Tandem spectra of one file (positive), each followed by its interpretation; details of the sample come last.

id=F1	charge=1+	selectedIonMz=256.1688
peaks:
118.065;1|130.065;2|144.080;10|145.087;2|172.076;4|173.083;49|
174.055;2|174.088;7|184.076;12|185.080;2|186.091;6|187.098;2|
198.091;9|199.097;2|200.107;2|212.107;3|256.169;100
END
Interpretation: The ion is C17H22NO+. Likely class: Quinolines and derivatives. Confidence 1.00. Elutes at 10.3 min.
Peak assignments: m/z 256.169 precursor; m/z 212.107 C14H14NO+ (loss of C3H8); m/z 200.107 C13H14NO+ (loss of C4H8); m/z 198.091 C13H12NO+ (loss of C4H10); m/z 186.091 C12H12NO+ (loss of C5H10); m/z 184.076 C12H10NO+ (loss of C5H12); m/z 173.083 C11H11NO+•; m/z 172.076 C11H10NO+ (loss of C6H12); m/z 144.080 C10H10N+ (loss of C7H12O)

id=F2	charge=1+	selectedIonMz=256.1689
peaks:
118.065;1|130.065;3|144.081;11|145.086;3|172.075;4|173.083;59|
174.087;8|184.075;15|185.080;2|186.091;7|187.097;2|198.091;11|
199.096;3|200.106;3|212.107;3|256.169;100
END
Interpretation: The ion is C17H22NO+. Likely class: Quinolines and derivatives. Confidence 1.00. Elutes at 10.3 min.
Peak assignments: m/z 256.169 precursor; m/z 212.107 C14H14NO+ (loss of C3H8); m/z 200.106 C13H14NO+ (loss of C4H8); m/z 198.091 C13H12NO+ (loss of C4H10); m/z 186.091 C12H12NO+ (loss of C5H10); m/z 184.075 C12H10NO+ (loss of C5H12); m/z 173.083 C11H11NO+•; m/z 172.075 C11H10NO+ (loss of C6H12); m/z 144.081 C10H10N+ (loss of C7H12O); m/z 130.065 C9H8N+ (loss of C8H14O)

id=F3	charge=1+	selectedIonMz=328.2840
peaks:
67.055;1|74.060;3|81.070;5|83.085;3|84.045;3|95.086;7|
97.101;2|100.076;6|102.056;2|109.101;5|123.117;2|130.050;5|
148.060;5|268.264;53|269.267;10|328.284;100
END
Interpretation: The ion is C19H38NO3+. Confidence 1.00. Elutes at 10.3 min.
Peak assignments: m/z 328.284 precursor; m/z 268.264 C17H34NO+ (loss of C2H4O2); m/z 130.050 C5H8NO3+ (loss of C14H30); m/z 109.101 C8H13+; m/z 100.076 C5H10NO+; m/z 95.086 C7H11+; m/z 84.045 C4H6NO+; m/z 83.085 C6H11+; m/z 81.070 C6H9+; m/z 74.060 C3H8NO+

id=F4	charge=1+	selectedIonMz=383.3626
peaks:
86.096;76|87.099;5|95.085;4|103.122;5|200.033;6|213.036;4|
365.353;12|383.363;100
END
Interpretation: C23H47N2O2+; most likely C23H46N2O2 as [M+H]+. No structure assigned. Confidence 0.91. Elutes at 10.3 min.
Peak assignments: m/z 383.363 precursor; m/z 365.353 C23H45N2O+ (loss of H2O); m/z 103.122 C5H15N2+; m/z 95.085 C7H11+; m/z 86.096 C5H12N+

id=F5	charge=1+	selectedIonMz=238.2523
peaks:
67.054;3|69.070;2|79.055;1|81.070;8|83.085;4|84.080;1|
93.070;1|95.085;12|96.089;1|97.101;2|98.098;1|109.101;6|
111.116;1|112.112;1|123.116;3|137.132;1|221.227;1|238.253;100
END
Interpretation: The ion is C16H32N+. Confidence 1.00. Elutes at 10.3 min.
Peak assignments: m/z 238.253 precursor; m/z 221.227 C16H29+ (loss of NH3); m/z 137.132 C10H17+ (loss of C6H15N); m/z 123.116 C9H15+ (loss of C7H17N); m/z 112.112 C7H14N+ (loss of C9H18); m/z 111.116 C8H15+ (loss of C8H17N); m/z 109.101 C8H13+ (loss of C8H19N); m/z 97.101 C7H13+ (loss of C9H19N); m/z 95.085 C7H11+ (loss of C9H21N); m/z 93.070 C7H9+ (loss of C9H23N); m/z 84.080 C5H10N+ (loss of C11H22); m/z 83.085 C6H11+ (loss of C10H21N); m/z 81.070 C6H9+ (loss of C10H23N); m/z 79.055 C6H7+ (loss of C10H25N); m/z 69.070 C5H9+ (loss of C11H23N); m/z 67.054 C5H7+ (loss of C11H25N)

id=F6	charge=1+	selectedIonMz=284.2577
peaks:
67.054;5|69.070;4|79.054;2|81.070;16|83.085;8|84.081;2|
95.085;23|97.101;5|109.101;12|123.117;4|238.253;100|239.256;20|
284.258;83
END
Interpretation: C17H34NO2+; most likely C17H33NO2 as [M+H]+. No structure assigned. Confidence 0.96. Elutes at 10.4 min.
Possible structures for C17H33NO2 [M+H]+ (probability): 0.09 CCCCCCCCCCCC1CCCC(C(=O)O)N1 (in silico); 0.08 CCCCCCC=CCCCCCCCC(N)C(=O)O (in silico); 0.08 5-dodecylpyrrolidine-2-carboxylic acid, CCCCCCCCCCCCC1CCC(C(=O)O)N1; 0.75 other
Peak assignments: m/z 284.258 precursor; m/z 238.253 C16H32N+ (loss of CH2O2); m/z 109.101 C8H13+ (loss of C9H21NO2); m/z 97.101 C7H13+ (loss of C10H21NO2); m/z 95.085 C7H11+ (loss of C10H23NO2); m/z 83.085 C6H11+; m/z 81.070 C6H9+; m/z 67.054 C5H7+

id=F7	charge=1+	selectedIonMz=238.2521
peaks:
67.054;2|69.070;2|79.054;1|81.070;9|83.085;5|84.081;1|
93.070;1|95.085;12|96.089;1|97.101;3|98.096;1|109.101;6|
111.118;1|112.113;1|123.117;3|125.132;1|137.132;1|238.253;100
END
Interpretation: The ion is C16H32N+. Confidence 1.00. Elutes at 10.4 min.
Peak assignments: m/z 238.253 precursor; m/z 137.132 C10H17+ (loss of C6H15N); m/z 125.132 C9H17+ (loss of C7H15N); m/z 123.117 C9H15+ (loss of C7H17N); m/z 112.113 C7H14N+ (loss of C9H18); m/z 111.118 C8H15+ (loss of C8H17N); m/z 109.101 C8H13+ (loss of C8H19N); m/z 98.096 C6H12N+ (loss of C10H20); m/z 97.101 C7H13+ (loss of C9H19N); m/z 95.085 C7H11+ (loss of C9H21N); m/z 93.070 C7H9+ (loss of C9H23N); m/z 84.081 C5H10N+ (loss of C11H22); m/z 83.085 C6H11+ (loss of C10H21N); m/z 81.070 C6H9+ (loss of C10H23N); m/z 79.054 C6H7+ (loss of C10H25N); m/z 69.070 C5H9+ (loss of C11H23N); m/z 67.054 C5H7+ (loss of C11H25N)

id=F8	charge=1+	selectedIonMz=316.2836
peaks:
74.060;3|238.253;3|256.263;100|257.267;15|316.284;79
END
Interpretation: C18H38NO3+; most likely C18H37NO3 as [M+H]+. No structure assigned. Confidence 0.99. Elutes at 10.4 min.
Peak assignments: m/z 316.284 precursor; m/z 256.263 C16H34NO+ (loss of C2H4O2)

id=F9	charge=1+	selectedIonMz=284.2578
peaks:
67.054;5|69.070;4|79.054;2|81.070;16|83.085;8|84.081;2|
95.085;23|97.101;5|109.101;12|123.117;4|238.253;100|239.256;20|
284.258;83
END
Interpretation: C17H34NO2+; most likely C17H33NO2 as [M+H]+. No structure assigned. Confidence 0.96. Elutes at 10.4 min.
Possible structures for C17H33NO2 [M+H]+ (probability): 0.09 CCCCCCCCCCCC1CCCC(C(=O)O)N1 (in silico); 0.08 CCCCCCC=CCCCCCCCC(N)C(=O)O (in silico); 0.08 5-dodecylpyrrolidine-2-carboxylic acid, CCCCCCCCCCCCC1CCC(C(=O)O)N1; 0.75 other
Peak assignments: m/z 284.258 precursor; m/z 238.253 C16H32N+ (loss of CH2O2); m/z 109.101 C8H13+ (loss of C9H21NO2); m/z 97.101 C7H13+ (loss of C10H21NO2); m/z 95.085 C7H11+ (loss of C10H23NO2); m/z 83.085 C6H11+; m/z 81.070 C6H9+; m/z 67.054 C5H7+

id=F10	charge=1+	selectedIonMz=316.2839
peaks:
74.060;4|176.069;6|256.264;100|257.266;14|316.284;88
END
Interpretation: C18H38NO3+; most likely C18H37NO3 as [M+H]+. No structure assigned. Confidence 0.99. Elutes at 10.4 min.
Peak assignments: m/z 316.284 precursor; m/z 256.264 C16H34NO+ (loss of C2H4O2); m/z 74.060 C3H8NO+

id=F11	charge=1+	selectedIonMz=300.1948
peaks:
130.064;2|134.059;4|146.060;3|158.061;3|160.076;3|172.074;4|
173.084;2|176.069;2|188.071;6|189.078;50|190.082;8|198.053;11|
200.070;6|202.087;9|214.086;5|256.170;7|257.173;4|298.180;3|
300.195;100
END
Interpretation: C19H26NO2+; most likely C19H25NO2 as [M+H]+. No structure assigned. Likely class: Quinolines and derivatives. Confidence 0.95. Elutes at 10.4 min.
Possible structures for C19H25NO2 [M+H]+ (probability): 0.30 1-hydroxy-3-methyl-2-[(E)-non-2-enyl]quinolin-4-one, CCCCCCC=CCc1c(C)c(=O)c2ccccc2n1O; 0.06 CCCCCCC=CCc1[nH]c2cccc(O)c2c(=O)c1C (in silico); 0.64 other
Peak assignments: m/z 300.195 precursor; m/z 256.170 C17H22NO+ (loss of C2H4O); m/z 214.086 C13H12NO2+ (loss of C6H14); m/z 202.087 C12H12NO2+ (loss of C7H14); m/z 200.070 C12H10NO2+ (loss of C7H16); m/z 189.078 C11H11NO2+•; m/z 188.071 C11H10NO2+ (loss of C8H16); m/z 160.076 C10H10NO+ (loss of C9H16O); m/z 146.060 C9H8NO+ (loss of C10H18O); m/z 134.059 C8H8NO+ (loss of C11H18O); m/z 130.064 C9H8N+ (loss of C10H18O2)

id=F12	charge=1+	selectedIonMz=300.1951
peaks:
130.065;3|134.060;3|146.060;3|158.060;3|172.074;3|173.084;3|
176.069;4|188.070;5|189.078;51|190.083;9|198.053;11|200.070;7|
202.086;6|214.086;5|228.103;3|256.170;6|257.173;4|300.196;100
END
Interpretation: C19H26NO2+; most likely C19H25NO2 as [M+H]+. No structure assigned. Likely class: Quinolines and derivatives. Confidence 0.95. Elutes at 10.4 min.
Possible structures for C19H25NO2 [M+H]+ (probability): 0.30 1-hydroxy-3-methyl-2-[(E)-non-2-enyl]quinolin-4-one, CCCCCCC=CCc1c(C)c(=O)c2ccccc2n1O; 0.06 CCCCCCC=CCc1[nH]c2cccc(O)c2c(=O)c1C (in silico); 0.64 other
Peak assignments: m/z 300.196 precursor; m/z 256.170 C17H22NO+ (loss of C2H4O); m/z 228.103 C14H14NO2+ (loss of C5H12); m/z 214.086 C13H12NO2+ (loss of C6H14); m/z 202.086 C12H12NO2+ (loss of C7H14); m/z 200.070 C12H10NO2+ (loss of C7H16); m/z 189.078 C11H11NO2+•; m/z 188.070 C11H10NO2+ (loss of C8H16); m/z 158.060 C10H8NO+ (loss of C9H18O); m/z 146.060 C9H8NO+ (loss of C10H18O); m/z 134.060 C8H8NO+ (loss of C11H18O); m/z 130.065 C9H8N+ (loss of C10H18O2)

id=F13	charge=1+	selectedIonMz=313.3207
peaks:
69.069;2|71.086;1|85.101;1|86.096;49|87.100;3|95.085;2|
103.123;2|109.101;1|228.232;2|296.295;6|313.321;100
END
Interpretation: [M+H]+ of C19H40N2O; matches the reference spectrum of C(CN)CCCNC(=O)CCCCCCCCCCCCC. The spectrum does not place double bonds or branches. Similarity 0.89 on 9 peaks. Elutes at 10.5 min.
Peak assignments: m/z 313.321 precursor; m/z 296.295 C19H38NO+ (loss of NH3); m/z 228.232 C14H30NO+ (loss of C5H11N); m/z 109.101 C8H13+; m/z 103.123 C5H15N2+; m/z 95.085 C7H11+; m/z 86.096 C5H12N+; m/z 85.101 C6H13+; m/z 71.086 C5H11+; m/z 69.069 C5H9+

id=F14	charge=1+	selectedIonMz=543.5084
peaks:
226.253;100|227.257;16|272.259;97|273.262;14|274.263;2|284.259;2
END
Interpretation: The ion is C32H67N2O4+. Confidence 0.99. Elutes at 10.5 min.
Peak assignments: m/z 272.259 C16H34NO2+; m/z 226.253 C15H32N+

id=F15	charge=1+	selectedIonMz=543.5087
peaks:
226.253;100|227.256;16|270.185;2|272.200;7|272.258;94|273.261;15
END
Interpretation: The ion is C32H67N2O4+. Confidence 0.99. Elutes at 10.5 min.
Peak assignments: m/z 272.258 C16H34NO2+; m/z 226.253 C15H32N+

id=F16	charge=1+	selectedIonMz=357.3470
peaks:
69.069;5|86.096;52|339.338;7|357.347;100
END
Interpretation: The ion is C21H45N2O2+. Confidence 0.99. Elutes at 10.5 min.
Possible structures for C21H44N2O2 [M+H]+ (probability): 0.12 CCCCCCCCCCCCCC(O)CC(=O)NCCCCCN (in silico); 0.08 CCCCCCCCCCCCCCC(O)C(=O)NCCCCCN (in silico); 0.80 other
Peak assignments: m/z 357.347 precursor; m/z 339.338 C21H43N2O+ (loss of H2O); m/z 86.096 C5H12N+; m/z 69.069 C5H9+

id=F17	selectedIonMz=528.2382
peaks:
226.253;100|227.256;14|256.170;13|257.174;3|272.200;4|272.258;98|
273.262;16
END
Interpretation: Unassigned. Elutes at 10.5 min.

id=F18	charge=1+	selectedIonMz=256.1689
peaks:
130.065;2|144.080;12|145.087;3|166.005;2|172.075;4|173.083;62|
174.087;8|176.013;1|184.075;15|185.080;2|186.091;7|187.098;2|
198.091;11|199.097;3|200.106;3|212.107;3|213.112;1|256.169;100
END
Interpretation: The ion is C17H22NO+. Likely class: Quinolines and derivatives. Confidence 1.00. Elutes at 10.5 min.
Peak assignments: m/z 256.169 precursor; m/z 212.107 C14H14NO+ (loss of C3H8); m/z 200.106 C13H14NO+ (loss of C4H8); m/z 198.091 C13H12NO+ (loss of C4H10); m/z 186.091 C12H12NO+ (loss of C5H10); m/z 184.075 C12H10NO+ (loss of C5H12); m/z 173.083 C11H11NO+•; m/z 172.075 C11H10NO+ (loss of C6H12); m/z 144.080 C10H10N+ (loss of C7H12O)

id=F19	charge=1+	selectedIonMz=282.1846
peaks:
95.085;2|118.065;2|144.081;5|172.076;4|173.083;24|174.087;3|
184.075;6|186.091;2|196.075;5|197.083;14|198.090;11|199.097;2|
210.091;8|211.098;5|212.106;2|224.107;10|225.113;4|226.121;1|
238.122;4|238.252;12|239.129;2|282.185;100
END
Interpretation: C19H24NO+; most likely C19H23NO as [M+H]+. No structure assigned. Likely class: Quinolines and derivatives. Confidence 0.94. Elutes at 10.5 min.
Possible structures (probability): 0.16 CCCCC=CC=CCc1[nH]c2ccccc2c(=O)c1C as [M+H]+ (in silico); 0.04 1-hydroxy-3-methyl-2-[(E)-non-2-enyl]quinolin-4-one, CCCCCCC=CCc1c(C)c(=O)c2ccccc2n1O as [M+H-H2O]+; 0.80 other
Peak assignments: m/z 282.185 precursor; m/z 238.122 C16H16NO+ (loss of C3H8); m/z 226.121 C15H16NO+ (loss of C4H8); m/z 224.107 C15H14NO+ (loss of C4H10); m/z 212.106 C14H14NO+ (loss of C5H10); m/z 211.098 C14H13NO+•; m/z 210.091 C14H12NO+ (loss of C5H12); m/z 197.083 C13H11NO+•; m/z 196.075 C13H10NO+ (loss of C6H14); m/z 186.091 C12H12NO+ (loss of C7H12); m/z 184.075 C12H10NO+ (loss of C7H14); m/z 173.083 C11H11NO+•; m/z 172.076 C11H10NO+ (loss of C8H14); m/z 144.081 C10H10N+ (loss of C9H14O); m/z 118.065 C8H8N+ (loss of C11H16O); m/z 95.085 C7H11+ (loss of C12H13NO)

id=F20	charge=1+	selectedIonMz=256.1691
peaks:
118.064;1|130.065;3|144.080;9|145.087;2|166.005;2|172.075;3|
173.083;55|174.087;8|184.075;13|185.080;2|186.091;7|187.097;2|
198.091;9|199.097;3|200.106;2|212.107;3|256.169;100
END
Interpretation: The ion is C17H22NO+. Likely class: Quinolines and derivatives. Confidence 1.00. Elutes at 10.5 min.
Peak assignments: m/z 256.169 precursor; m/z 212.107 C14H14NO+ (loss of C3H8); m/z 198.091 C13H12NO+ (loss of C4H10); m/z 186.091 C12H12NO+ (loss of C5H10); m/z 184.075 C12H10NO+ (loss of C5H12); m/z 173.083 C11H11NO+•; m/z 172.075 C11H10NO+ (loss of C6H12); m/z 144.080 C10H10N+ (loss of C7H12O); m/z 130.065 C9H8N+ (loss of C8H14O)

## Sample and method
Species: Burkholderia
MS platform: impact
Extract: ethyl acetate
Time: 48 h
Medium: LB
Dataset: Burkholderia trimethoprim LB
Accession: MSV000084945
